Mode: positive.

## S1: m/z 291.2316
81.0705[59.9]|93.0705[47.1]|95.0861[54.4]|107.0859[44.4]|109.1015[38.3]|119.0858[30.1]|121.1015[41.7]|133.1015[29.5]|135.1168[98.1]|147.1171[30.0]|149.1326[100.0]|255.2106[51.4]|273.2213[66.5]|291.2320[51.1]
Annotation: Likely formula C19H30O2 ([M+H]+, ion C19H31O2+). Retention time: 4.9 min.
Chance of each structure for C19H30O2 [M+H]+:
  androst-5-en-3beta,17beta-diol, CC12CCC(O)CC1=CCC1C2CCC2(C)C(O)CCC12, p=11%
  not listed, p=89%
Peak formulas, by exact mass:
  81.0705 C6H9+
  93.0705 C7H9+ (C12H22O2 lost)
  95.0861 C7H11+ (C12H20O2 lost)
  107.0859 C8H11+ (C11H20O2 lost)
  109.1015 C8H13+ (C11H18O2 lost)
  119.0858 C9H11+ (C10H20O2 lost)
  121.1015 C9H13+ (C10H18O2 lost)
  133.1015 C10H13+ (C9H18O2 lost)
  135.1168 C10H15+ (C9H16O2 lost)
  147.1171 C11H15+ (C8H16O2 lost)
  149.1326 C11H17+ (C8H14O2 lost)
  255.2106 C19H27+ (2 H2O lost)
  273.2213 C19H29O+ (H2O lost)
  291.2320 precursor

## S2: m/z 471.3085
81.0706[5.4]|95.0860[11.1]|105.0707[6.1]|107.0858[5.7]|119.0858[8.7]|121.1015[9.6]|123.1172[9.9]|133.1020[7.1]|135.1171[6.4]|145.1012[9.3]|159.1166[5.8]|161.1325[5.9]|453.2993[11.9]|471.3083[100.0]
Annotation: Best formula C27H44O5 as [M+Na]+; not identified further. Retention time: 4.9 min.
Peak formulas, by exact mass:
  81.0706 C6H9+
  95.0860 C7H11+
  105.0707 C8H9+
  107.0858 C8H11+
  119.0858 C9H11+
  121.1015 C9H13+
  123.1172 C9H15+
  133.1020 C10H13+
  135.1171 C10H15+
  145.1012 C11H13+
  159.1166 C12H15+
  161.1325 C12H17+
  453.2993 C27H42NaO4+ (H2O lost)
  471.3083 precursor

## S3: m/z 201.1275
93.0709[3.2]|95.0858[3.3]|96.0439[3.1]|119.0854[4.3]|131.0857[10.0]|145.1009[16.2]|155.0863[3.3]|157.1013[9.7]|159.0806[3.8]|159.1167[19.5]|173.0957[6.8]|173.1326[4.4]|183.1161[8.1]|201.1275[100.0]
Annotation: The ion is C14H17O+. Retention time: 4.9 min.
Peak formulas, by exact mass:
  93.0709 C7H9+ (C7H8O lost)
  95.0858 C7H11+ (C7H6O lost)
  119.0854 C9H11+ (C5H6O lost)
  131.0857 C10H11+ (C4H6O lost)
  145.1009 C11H13+ (C3H4O lost)
  155.0863 C12H11+ (C2H6O lost)
  157.1013 C12H13+ (C2H4O lost)
  159.0806 C11H11O+ (C3H6 lost)
  159.1167 C12H15+ (C2H2O lost)
  173.0957 C12H13O+ (C2H4 lost)
  173.1326 C13H17+ (CO lost)
  201.1275 precursor

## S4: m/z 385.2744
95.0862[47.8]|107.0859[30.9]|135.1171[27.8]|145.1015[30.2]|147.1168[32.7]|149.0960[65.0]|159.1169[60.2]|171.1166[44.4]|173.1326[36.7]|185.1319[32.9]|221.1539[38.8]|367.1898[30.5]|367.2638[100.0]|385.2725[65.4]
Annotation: Level 3: related to the [M+H-2H2O]+ ion of Muricholic acid, CC(CCC(=O)O)C1CCC2C3C(O)C(O)C4CC(O)CCC4(C)C3CCC12C, with +C (+12.0000 Da). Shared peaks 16, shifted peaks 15. That gives C25H37O3+. Treat the relationship as a lead only. Retention time: 5.0 min.
Peak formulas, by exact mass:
  95.0862 C7H11+
  107.0859 C8H11+
  135.1171 C10H15+
  145.1015 C11H13+
  147.1168 C11H15+
  159.1169 C12H15+
  171.1166 C13H15+
  173.1326 C13H17+
  367.2638 C25H35O2+ (H2O lost)
  385.2725 precursor

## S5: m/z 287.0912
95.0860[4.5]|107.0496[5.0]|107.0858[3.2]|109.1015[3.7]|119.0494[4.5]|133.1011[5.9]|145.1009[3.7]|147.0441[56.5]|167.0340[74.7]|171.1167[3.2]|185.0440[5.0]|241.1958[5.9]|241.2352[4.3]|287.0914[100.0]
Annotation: Formula C16H14O5, ion [M+H]+. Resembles Sakuranetin (c1(OC)cc(O)c2c(c1)OC(c1ccc(O)cc1)CC2=O) but not peak for peak; possibly an isomer. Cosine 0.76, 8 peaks. Retention time: 5.0 min.
Peak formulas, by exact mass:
  119.0494 C8H7O+ (C8H8O4 lost)
  147.0441 C9H7O2+ (C7H8O3 lost)
  167.0340 C8H7O4+ (C8H8O lost)
  287.0914 precursor

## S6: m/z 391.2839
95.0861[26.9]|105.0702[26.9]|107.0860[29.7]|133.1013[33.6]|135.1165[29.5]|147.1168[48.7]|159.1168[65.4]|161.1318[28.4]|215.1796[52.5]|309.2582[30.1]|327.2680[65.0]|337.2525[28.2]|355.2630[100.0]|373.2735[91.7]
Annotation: The ion is C24H39O4+. Retention time: 5.2 min.
Chance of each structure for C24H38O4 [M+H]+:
  3alpha,12beta-Dihydroxy-5beta-chol-9(11)-en-24-oic Acid, CC(CCC(=O)O)C1CCC2C3CCC4CC(O)CCC4(C)C3=CC(O)C12C, p=9%
  6beta-Hydroxy-3-oxo-5beta-cholan-24-oic Acid, CC(CCC(=O)O)C1CCC2C3CC(O)C4CC(=O)CCC4(C)C3CCC12C, p=8%
  3beta-Hydroxy-11-oxo-5beta-cholan-24-oic Acid, CC(CCC(=O)O)C1CCC2C3CCC4CC(O)CCC4(C)C3C(=O)CC12C, p=7%
  CC(CCC(=O)O)C1CCC2C3CCC4CC(O)C(=O)CC4(C)C3CCC12C, p=4%
  not listed, p=72%
Peak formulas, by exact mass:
  95.0861 C7H11+
  105.0702 C8H9+
  107.0860 C8H11+
  133.1013 C10H13+
  135.1165 C10H15+
  147.1168 C11H15+
  159.1168 C12H15+
  215.1796 C16H23+ (C8H16O4 lost)
  309.2582 C23H33+ (CH6O4 lost)
  337.2525 C24H33O+ (3 H2O lost)
  355.2630 C24H35O2+ (2 H2O lost)
  373.2735 C24H37O3+ (H2O lost)

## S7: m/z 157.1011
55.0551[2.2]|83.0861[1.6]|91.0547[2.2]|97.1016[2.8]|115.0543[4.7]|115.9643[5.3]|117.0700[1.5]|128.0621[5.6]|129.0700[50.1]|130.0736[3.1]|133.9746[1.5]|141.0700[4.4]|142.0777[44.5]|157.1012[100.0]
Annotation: The ion is C12H13+. Retention time: 5.2 min.
Peak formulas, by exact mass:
  55.0551 C4H7+ (C8H6 lost)
  91.0547 C7H7+ (C5H6 lost)
  115.0543 C9H7+ (C3H6 lost)
  128.0621 C10H8+•
  129.0700 C10H9+ (C2H4 lost)
  141.0700 C11H9+ (CH4 lost)
  142.0777 C11H10+•
  157.1012 precursor

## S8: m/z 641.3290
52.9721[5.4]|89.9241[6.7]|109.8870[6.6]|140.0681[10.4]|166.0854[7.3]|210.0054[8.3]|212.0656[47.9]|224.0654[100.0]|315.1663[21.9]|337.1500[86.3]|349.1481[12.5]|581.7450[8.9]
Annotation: No annotation. Retention time: 5.2 min.

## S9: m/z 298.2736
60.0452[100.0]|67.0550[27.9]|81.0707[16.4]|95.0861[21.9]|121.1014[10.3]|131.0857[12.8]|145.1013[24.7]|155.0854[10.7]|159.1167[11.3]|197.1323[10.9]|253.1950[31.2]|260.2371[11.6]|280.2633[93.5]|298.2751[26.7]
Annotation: The ion is C18H36NO2+. Retention time: 5.2 min.
Peak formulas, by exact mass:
  60.0452 C2H6NO+
  67.0550 C5H7+
  81.0707 C6H9+
  95.0861 C7H11+
  121.1014 C9H13+ (C9H23NO2 lost)
  131.0857 C10H11+ (C8H25NO2 lost)
  145.1013 C11H13+ (C7H23NO2 lost)
  159.1167 C12H15+ (C6H21NO2 lost)
  280.2633 C18H34NO+ (H2O lost)
  298.2751 precursor

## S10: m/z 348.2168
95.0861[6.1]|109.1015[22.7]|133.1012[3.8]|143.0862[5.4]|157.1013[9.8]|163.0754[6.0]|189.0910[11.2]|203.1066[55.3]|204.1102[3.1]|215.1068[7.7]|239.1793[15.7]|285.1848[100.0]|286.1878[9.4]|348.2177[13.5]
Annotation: The ion is C20H30NO4+. Retention time: 5.2 min.
Peak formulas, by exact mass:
  95.0861 C7H11+
  109.1015 C8H13+
  143.0862 C11H11+
  157.1013 C12H13+ (C8H17NO4 lost)
  163.0754 C10H11O2+ (C10H19NO2 lost)
  189.0910 C12H13O2+ (C8H17NO2 lost)
  203.1066 C13H15O2+ (C7H15NO2 lost)
  215.1068 C14H15O2+ (C6H15NO2 lost)
  239.1793 C18H23+ (C2H7NO4 lost)
  285.1848 C19H25O2+ (CH5NO2 lost)
  348.2177 precursor

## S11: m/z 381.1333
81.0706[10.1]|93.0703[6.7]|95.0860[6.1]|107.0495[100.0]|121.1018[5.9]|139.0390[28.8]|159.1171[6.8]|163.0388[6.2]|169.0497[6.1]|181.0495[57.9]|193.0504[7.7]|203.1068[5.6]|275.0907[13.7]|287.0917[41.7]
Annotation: The ion is C22H21O6+. Retention time: 5.2 min.
Peak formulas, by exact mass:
  81.0706 C6H9+
  93.0703 C7H9+
  95.0860 C7H11+
  107.0495 C7H7O+
  121.1018 C9H13+
  139.0390 C7H7O3+
  159.1171 C12H15+
  163.0388 C9H7O3+
  169.0497 C8H9O4+
  181.0495 C9H9O4+
  193.0504 C10H9O4+ (C12H12O2 lost)
  203.1068 C13H15O2+ (C9H6O4 lost)
  287.0917 C16H15O5+ (C6H6O lost)

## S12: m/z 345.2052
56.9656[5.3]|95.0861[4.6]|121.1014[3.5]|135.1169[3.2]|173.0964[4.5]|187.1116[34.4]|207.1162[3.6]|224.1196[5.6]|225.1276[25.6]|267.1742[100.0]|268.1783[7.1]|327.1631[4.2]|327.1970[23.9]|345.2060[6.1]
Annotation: The ion is C21H29O4+. Retention time: 5.2 min.
Peak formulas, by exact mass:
  95.0861 C7H11+
  173.0964 C12H13O+ (C9H16O3 lost)
  187.1116 C13H15O+ (C8H14O3 lost)
  225.1276 C16H17O+ (C5H12O3 lost)
  267.1742 C19H23O+ (C2H6O3 lost)
  327.1970 C21H27O3+ (H2O lost)
  345.2060 precursor

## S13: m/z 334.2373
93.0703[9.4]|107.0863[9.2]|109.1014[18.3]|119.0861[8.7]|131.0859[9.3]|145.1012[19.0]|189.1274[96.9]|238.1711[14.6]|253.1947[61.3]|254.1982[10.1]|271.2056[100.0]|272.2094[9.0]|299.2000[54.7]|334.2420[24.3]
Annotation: Likely formula C20H28O3 ([M+NH4]+, ion C20H32NO3+). Retention time: 5.3 min.
Chance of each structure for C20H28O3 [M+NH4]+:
  CC(C)(O)c1ccc2c(c1)CCC1C(C)(C(=O)O)CCCC21C, p=18%
  Majusanic acid E, CC(CO)c1ccc2c(c1)CCC1C(C)(C(=O)O)CCCC21C, p=6%
  not listed, p=76%
Peak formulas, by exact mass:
  93.0703 C7H9+
  107.0863 C8H11+
  109.1014 C8H13+
  119.0861 C9H11+
  131.0859 C10H11+
  145.1012 C11H13+ (C9H19NO3 lost)
  189.1274 C13H17O+ (C7H15NO2 lost)
  253.1947 C19H25+ (CH7NO3 lost)
  271.2056 C19H27O+ (CH5NO2 lost)
  334.2420 precursor

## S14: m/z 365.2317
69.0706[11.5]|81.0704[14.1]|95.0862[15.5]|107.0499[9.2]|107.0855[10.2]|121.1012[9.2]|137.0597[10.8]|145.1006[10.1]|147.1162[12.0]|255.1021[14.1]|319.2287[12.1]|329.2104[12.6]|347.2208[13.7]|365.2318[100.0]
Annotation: The ion is C21H33O5+. Retention time: 5.3 min.
Chance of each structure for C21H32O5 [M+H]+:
  Tetrahydrocortisone, CC12CCC(O)CC1CCC1C2C(=O)CC2(C)C1CCC2(O)C(=O)CO, p=23%
  Phellinignincisterol B, CC(C=CC(C)(O)C(C)(C)O)C1CCC2(O)C3=CC(=O)OC3CCC12C, p=3%
  not listed, p=74%
Peak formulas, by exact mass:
  69.0706 C5H9+
  81.0704 C6H9+
  95.0862 C7H11+
  107.0499 C7H7O+
  107.0855 C8H11+
  121.1012 C9H13+
  137.0597 C8H9O2+
  145.1006 C11H13+
  365.2318 precursor

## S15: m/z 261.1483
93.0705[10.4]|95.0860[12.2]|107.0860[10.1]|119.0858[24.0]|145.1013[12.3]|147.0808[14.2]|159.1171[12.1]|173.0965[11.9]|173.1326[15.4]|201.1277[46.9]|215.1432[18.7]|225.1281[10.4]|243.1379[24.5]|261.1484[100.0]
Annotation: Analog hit: 7alpha-Hydroxydehydrocostus lactone | C=C1CCC2(O)C(=C)C(=O)OC2C2C(=C)CCC12 | [M+H]+ | delta +14.0157 | +CH2. (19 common, 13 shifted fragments) That gives C16H20O3 ([M+H]+). The formula is firmer than the structure. Retention time: 5.3 min.
Peak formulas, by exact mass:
  93.0705 C7H9+ (C9H12O3 lost)
  95.0860 C7H11+ (C9H10O3 lost)
  107.0860 C8H11+ (C8H10O3 lost)
  119.0858 C9H11+ (C7H10O3 lost)
  145.1013 C11H13+ (C5H8O3 lost)
  147.0808 C10H11O+ (C6H10O2 lost)
  159.1171 C12H15+ (C4H6O3 lost)
  173.0965 C12H13O+ (C4H8O2 lost)
  173.1326 C13H17+ (C3H4O3 lost)
  201.1277 C14H17O+ (C2H4O2 lost)
  215.1432 C15H19O+ (CH2O2 lost)
  225.1281 C16H17O+ (2 H2O lost)
  243.1379 C16H19O2+ (H2O lost)
  261.1484 precursor

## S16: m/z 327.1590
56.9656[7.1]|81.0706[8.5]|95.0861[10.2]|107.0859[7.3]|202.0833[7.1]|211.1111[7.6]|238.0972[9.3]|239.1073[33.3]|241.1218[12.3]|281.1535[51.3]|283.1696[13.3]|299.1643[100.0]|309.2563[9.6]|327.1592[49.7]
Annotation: The ion is C20H23O4+. Retention time: 5.3 min.
Peak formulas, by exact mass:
  81.0706 C6H9+
  95.0861 C7H11+
  107.0859 C8H11+
  239.1073 C16H15O2+ (C4H8O2 lost)
  281.1535 C19H21O2+ (CH2O2 lost)
  283.1696 C19H23O2+ (CO2 lost)
  299.1643 C19H23O3+ (CO lost)
  327.1592 precursor

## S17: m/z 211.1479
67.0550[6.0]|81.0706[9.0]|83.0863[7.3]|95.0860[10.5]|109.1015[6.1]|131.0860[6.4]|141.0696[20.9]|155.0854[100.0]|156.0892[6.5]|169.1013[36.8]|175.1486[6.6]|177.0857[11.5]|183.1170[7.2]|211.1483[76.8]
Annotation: The ion is C16H19+. Retention time: 5.4 min.
Peak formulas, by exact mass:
  67.0550 C5H7+ (C11H12 lost)
  81.0706 C6H9+ (C10H10 lost)
  83.0863 C6H11+ (C10H8 lost)
  95.0860 C7H11+ (C9H8 lost)
  109.1015 C8H13+ (C8H6 lost)
  131.0860 C10H11+ (C6H8 lost)
  141.0696 C11H9+ (C5H10 lost)
  155.0854 C12H11+ (C4H8 lost)
  169.1013 C13H13+ (C3H6 lost)
  183.1170 C14H15+ (C2H4 lost)
  211.1483 precursor

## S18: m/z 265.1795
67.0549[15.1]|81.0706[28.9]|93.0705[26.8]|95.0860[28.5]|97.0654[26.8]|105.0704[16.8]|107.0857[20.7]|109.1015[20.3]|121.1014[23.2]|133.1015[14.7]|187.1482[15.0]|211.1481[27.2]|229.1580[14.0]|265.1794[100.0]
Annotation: The ion is C16H25O3+. Retention time: 5.4 min.
Peak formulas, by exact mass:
  67.0549 C5H7+ (C11H18O3 lost)
  81.0706 C6H9+ (C10H16O3 lost)
  93.0705 C7H9+ (C9H16O3 lost)
  95.0860 C7H11+ (C9H14O3 lost)
  97.0654 C6H9O+ (C10H16O2 lost)
  105.0704 C8H9+ (C8H16O3 lost)
  107.0857 C8H11+ (C8H14O3 lost)
  109.1015 C8H13+ (C8H12O3 lost)
  121.1014 C9H13+ (C7H12O3 lost)
  133.1015 C10H13+ (C6H12O3 lost)
  187.1482 C14H19+ (C2H6O3 lost)
  211.1481 C16H19+ (3 H2O lost)
  265.1794 precursor

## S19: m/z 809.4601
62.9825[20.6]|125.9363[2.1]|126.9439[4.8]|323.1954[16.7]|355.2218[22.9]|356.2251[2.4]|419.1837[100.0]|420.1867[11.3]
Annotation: Unassigned. Retention time: 5.4 min.

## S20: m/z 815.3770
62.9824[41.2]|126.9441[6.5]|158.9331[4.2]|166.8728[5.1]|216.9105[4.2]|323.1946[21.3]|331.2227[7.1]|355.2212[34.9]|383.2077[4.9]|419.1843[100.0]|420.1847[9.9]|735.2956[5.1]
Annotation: Not annotated. Retention time: 5.4 min.

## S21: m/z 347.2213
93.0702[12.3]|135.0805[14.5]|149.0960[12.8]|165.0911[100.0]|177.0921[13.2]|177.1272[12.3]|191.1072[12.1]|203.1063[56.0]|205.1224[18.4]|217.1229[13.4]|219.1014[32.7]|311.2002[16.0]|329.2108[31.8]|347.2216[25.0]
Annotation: Likely formula C21H30O4 ([M+H]+, ion C21H31O4+). Retention time: 5.5 min.
Chance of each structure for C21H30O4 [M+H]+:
  Cc1c(C)c2c(c(C)c1O)C=CC(C)(CCCC(C)CCC(=O)O)O2 (in silico), p=13%
  not listed, p=87%
Peak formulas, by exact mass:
  93.0702 C7H9+
  135.0805 C9H11O+
  149.0960 C10H13O+ (C11H18O3 lost)
  165.0911 C10H13O2+ (C11H18O2 lost)
  177.0921 C11H13O2+ (C10H18O2 lost)
  177.1272 C12H17O+ (C9H14O3 lost)
  191.1072 C12H15O2+ (C9H16O2 lost)
  203.1063 C13H15O2+ (C8H16O2 lost)
  205.1224 C13H17O2+ (C8H14O2 lost)
  217.1229 C14H17O2+ (C7H14O2 lost)
  219.1014 C13H15O3+ (C8H16O lost)
  347.2216 precursor

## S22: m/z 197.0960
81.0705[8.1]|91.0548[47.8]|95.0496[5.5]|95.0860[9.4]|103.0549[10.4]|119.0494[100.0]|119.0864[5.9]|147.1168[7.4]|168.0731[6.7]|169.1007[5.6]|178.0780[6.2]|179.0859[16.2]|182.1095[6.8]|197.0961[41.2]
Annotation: The ion is C14H13O+. Retention time: 5.5 min.
Chance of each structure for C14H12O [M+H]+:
  stilben-4-ol, Oc1ccc(C=Cc2ccccc2)cc1, p=16%
  2-[(E)-2-phenylethenyl]phenol, Oc1ccccc1C=Cc1ccccc1, p=5%
  3-[(E)-2-phenylethenyl]phenol, Oc1cccc(C=Cc2ccccc2)c1, p=3%
  not listed, p=76%
Peak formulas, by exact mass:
  81.0705 C6H9+ (C8H4O lost)
  91.0548 C7H7+ (C7H6O lost)
  95.0496 C6H7O+ (C8H6 lost)
  103.0549 C8H7+ (C6H6O lost)
  119.0494 C8H7O+ (C6H6 lost)
  169.1007 C13H13+ (CO lost)
  179.0859 C14H11+ (H2O lost)
  197.0961 precursor

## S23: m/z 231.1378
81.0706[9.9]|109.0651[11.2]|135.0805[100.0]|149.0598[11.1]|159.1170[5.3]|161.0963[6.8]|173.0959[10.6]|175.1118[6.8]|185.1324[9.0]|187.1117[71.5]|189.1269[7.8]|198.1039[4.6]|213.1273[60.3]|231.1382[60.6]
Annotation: The ion is C15H19O2+. Retention time: 5.5 min.
Chance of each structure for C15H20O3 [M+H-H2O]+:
  Cc1ccc2c(c1C)OC(C)(CCC(=O)O)CC2, p=16%
  not listed, p=84%
Peak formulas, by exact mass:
  81.0706 C6H9+ (C9H10O2 lost)
  109.0651 C7H9O+ (C8H10O lost)
  135.0805 C9H11O+ (C6H8O lost)
  149.0598 C9H9O2+ (C6H10 lost)
  159.1170 C12H15+ (C3H4O2 lost)
  161.0963 C11H13O+ (C4H6O lost)
  173.0959 C12H13O+ (C3H6O lost)
  175.1118 C12H15O+ (C3H4O lost)
  185.1324 C14H17+ (CH2O2 lost)
  187.1117 C13H15O+ (C2H4O lost)
  213.1273 C15H17O+ (H2O lost)
  231.1382 precursor

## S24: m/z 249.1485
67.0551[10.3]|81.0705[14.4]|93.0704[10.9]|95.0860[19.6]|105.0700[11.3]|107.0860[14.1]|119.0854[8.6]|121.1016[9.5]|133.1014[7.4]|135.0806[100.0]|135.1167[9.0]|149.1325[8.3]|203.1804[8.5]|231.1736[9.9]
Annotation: The ion is C15H21O3+. Retention time: 5.5 min.
Peak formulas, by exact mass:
  67.0551 C5H7+ (C10H14O3 lost)
  81.0705 C6H9+ (C9H12O3 lost)
  93.0704 C7H9+ (C8H12O3 lost)
  95.0860 C7H11+ (C8H10O3 lost)
  105.0700 C8H9+ (C7H12O3 lost)
  107.0860 C8H11+ (C7H10O3 lost)
  119.0854 C9H11+ (C6H10O3 lost)
  121.1016 C9H13+ (C6H8O3 lost)
  133.1014 C10H13+ (C5H8O3 lost)
  135.0806 C9H11O+ (C6H10O2 lost)
  135.1167 C10H15+ (C5H6O3 lost)
  149.1325 C11H17+ (C4H4O3 lost)

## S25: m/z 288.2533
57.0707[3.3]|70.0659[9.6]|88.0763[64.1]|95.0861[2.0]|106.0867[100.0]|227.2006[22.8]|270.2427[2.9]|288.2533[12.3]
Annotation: Putatively Lauryl diethanolamide (C16H33NO3, [M+H]+): CCCCCCCCCCCC(=O)N(CCO)CCO The spectrum does not place double bonds or branches. Retention time: 5.6 min.
Peak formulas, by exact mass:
  57.0707 C4H9+
  70.0659 C4H8N+
  88.0763 C4H10NO+
  95.0861 C7H11+ (C9H23NO3 lost)
  106.0867 C4H12NO2+ (C12H22O lost)
  227.2006 C14H27O2+ (C2H7NO lost)
  270.2427 C16H32NO2+ (H2O lost)
  288.2533 precursor

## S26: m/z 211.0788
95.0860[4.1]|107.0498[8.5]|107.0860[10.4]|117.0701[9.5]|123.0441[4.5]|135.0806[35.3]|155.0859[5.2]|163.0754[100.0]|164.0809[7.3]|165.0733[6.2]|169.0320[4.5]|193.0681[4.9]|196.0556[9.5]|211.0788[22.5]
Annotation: The ion is C11H15O2S+. Retention time: 5.6 min.
Peak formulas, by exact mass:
  95.0860 C7H11+ (C4H4O2S lost)
  107.0498 C7H7O+ (C4H8OS lost)
  107.0860 C8H11+ (C3H4O2S lost)
  117.0701 C9H9+ (C2H6O2S lost)
  123.0441 C7H7O2+ (C4H8S lost)
  135.0806 C9H11O+ (C2H4OS lost)
  163.0754 C10H11O2+ (CH4S lost)
  165.0733 C10H13S+ (CH2O2 lost)
  169.0320 C8H9O2S+ (C3H6 lost)
  193.0681 C11H13OS+ (H2O lost)
  211.0788 precursor

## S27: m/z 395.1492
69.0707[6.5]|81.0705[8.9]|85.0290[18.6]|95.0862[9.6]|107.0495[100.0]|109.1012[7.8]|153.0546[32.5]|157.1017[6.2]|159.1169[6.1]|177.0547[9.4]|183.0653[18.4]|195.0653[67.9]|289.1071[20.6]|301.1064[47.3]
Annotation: Likely formula C23H22O6 ([M+H]+, ion C23H23O6+). Likely class: Diarylheptanoids. Retention time: 5.6 min.
Chance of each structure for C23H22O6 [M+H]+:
  COc1cc(O)c(Cc2ccccc2O)c(O)c1C(=O)CCc1ccc(O)cc1, p=47%
  not listed, p=53%
Peak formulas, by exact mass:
  69.0707 C5H9+
  81.0705 C6H9+
  85.0290 C4H5O2+
  95.0862 C7H11+
  107.0495 C7H7O+
  109.1012 C8H13+
  153.0546 C8H9O3+
  157.1017 C12H13+
  159.1169 C12H15+
  177.0547 C10H9O3+
  183.0653 C9H11O4+
  195.0653 C10H11O4+
  289.1071 C16H17O5+ (C7H6O lost)

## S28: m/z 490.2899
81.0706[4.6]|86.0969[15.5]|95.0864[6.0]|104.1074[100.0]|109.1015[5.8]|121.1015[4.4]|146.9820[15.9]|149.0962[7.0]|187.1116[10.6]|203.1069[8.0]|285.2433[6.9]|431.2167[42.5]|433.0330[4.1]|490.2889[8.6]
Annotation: Level 3: C22H46NO7P | [M+Na]+ | LPC 14:0 or isomer. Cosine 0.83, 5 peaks. Retention time: 5.6 min.
Peak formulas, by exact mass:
  86.0969 C5H12N+
  104.1074 C5H14NO+
  146.9820 C2H5NaO4P+
  285.2433 C17H33O3+
  431.2167 C19H37NaO7P+ (C3H9N lost)
  490.2889 precursor

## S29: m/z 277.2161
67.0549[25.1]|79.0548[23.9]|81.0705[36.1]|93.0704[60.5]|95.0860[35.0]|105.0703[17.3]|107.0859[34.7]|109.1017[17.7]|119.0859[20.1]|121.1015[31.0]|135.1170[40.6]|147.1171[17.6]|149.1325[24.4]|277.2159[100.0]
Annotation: Lipid FA 18:3;O (C18H30O3, [M+H-H2O]+), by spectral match. Only the carbons, unsaturation and extra oxygens of the chain are known. Retention time: 5.7 min.
Peak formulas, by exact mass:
  67.0549 C5H7+
  79.0548 C6H7+ (C12H22O2 lost)
  81.0705 C6H9+ (C12H20O2 lost)
  93.0704 C7H9+ (C11H20O2 lost)
  95.0860 C7H11+ (C11H18O2 lost)
  105.0703 C8H9+ (C10H20O2 lost)
  107.0859 C8H11+ (C10H18O2 lost)
  109.1017 C8H13+ (C10H16O2 lost)
  119.0859 C9H11+ (C9H18O2 lost)
  121.1015 C9H13+ (C9H16O2 lost)
  135.1170 C10H15+ (C8H14O2 lost)
  147.1171 C11H15+ (C7H14O2 lost)
  149.1325 C11H17+ (C7H12O2 lost)
  277.2159 precursor

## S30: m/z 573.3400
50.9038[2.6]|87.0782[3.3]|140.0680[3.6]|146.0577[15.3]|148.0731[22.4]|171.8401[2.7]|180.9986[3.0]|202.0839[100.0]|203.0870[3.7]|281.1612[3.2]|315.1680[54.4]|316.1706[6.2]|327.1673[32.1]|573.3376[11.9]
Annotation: Not annotated. Retention time: 5.8 min.

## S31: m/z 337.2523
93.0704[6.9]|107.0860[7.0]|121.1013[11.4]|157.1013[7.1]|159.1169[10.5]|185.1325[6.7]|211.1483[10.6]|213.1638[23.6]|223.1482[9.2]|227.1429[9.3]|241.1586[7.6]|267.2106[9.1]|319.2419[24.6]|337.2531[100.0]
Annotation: The ion is C24H33O+. Retention time: 5.8 min.
Peak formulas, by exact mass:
  93.0704 C7H9+
  107.0860 C8H11+
  121.1013 C9H13+
  157.1013 C12H13+ (C12H20O lost)
  159.1169 C12H15+ (C12H18O lost)
  185.1325 C14H17+ (C10H16O lost)
  211.1483 C16H19+ (C8H14O lost)
  213.1638 C16H21+ (C8H12O lost)
  223.1482 C17H19+ (C7H14O lost)
  227.1429 C16H19O+ (C8H14 lost)
  241.1586 C17H21O+ (C7H12 lost)
  267.2106 C20H27+ (C4H6O lost)
  319.2419 C24H31+ (H2O lost)
  337.2531 precursor

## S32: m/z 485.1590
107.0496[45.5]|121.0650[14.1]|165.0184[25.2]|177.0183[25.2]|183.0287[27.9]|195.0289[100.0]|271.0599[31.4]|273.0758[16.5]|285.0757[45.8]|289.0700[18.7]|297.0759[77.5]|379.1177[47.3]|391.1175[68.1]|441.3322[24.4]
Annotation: Likely formula C29H24O7 ([M+H]+, ion C29H25O7+). Retention time: 5.8 min.
Peak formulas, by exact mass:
  107.0496 C7H7O+
  121.0650 C8H9O+
  165.0184 C8H5O4+
  177.0183 C9H5O4+
  183.0287 C8H7O5+
  195.0289 C9H7O5+
  271.0599 C15H11O5+
  273.0758 C15H13O5+
  285.0757 C16H13O5+
  297.0759 C17H13O5+ (C12H12O2 lost)
  379.1177 C22H19O6+ (C7H6O lost)
  391.1175 C23H19O6+ (C6H6O lost)

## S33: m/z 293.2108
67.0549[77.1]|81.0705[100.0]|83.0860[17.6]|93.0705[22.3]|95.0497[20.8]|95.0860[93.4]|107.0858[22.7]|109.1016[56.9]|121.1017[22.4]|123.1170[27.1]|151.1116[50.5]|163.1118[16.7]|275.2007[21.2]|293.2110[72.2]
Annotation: The ion is C18H29O3+. Retention time: 5.8 min.
Peak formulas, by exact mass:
  67.0549 C5H7+
  81.0705 C6H9+
  83.0860 C6H11+
  93.0705 C7H9+
  95.0497 C6H7O+ (C12H22O2 lost)
  95.0860 C7H11+ (C11H18O3 lost)
  107.0858 C8H11+ (C10H18O3 lost)
  109.1016 C8H13+ (C10H16O3 lost)
  121.1017 C9H13+ (C9H16O3 lost)
  123.1170 C9H15+ (C9H14O3 lost)
  151.1116 C10H15O+ (C8H14O2 lost)
  163.1118 C11H15O+ (C7H14O2 lost)
  275.2007 C18H27O2+ (H2O lost)
  293.2110 precursor

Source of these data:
Organism: Rattus norvegicus
Acquired on: Q Exactive
Sample: strain: Sprague Dawley; time: time point 2; extract: methanol-water methanol-water (1:1); method: C18 reverse phase, positive mode, Q Exactive; material: feces; treatment: control diet; latitude and longitude as deposited: 42.06 N, 87.67 W
Title: ONR Primary - Stool and Plasma
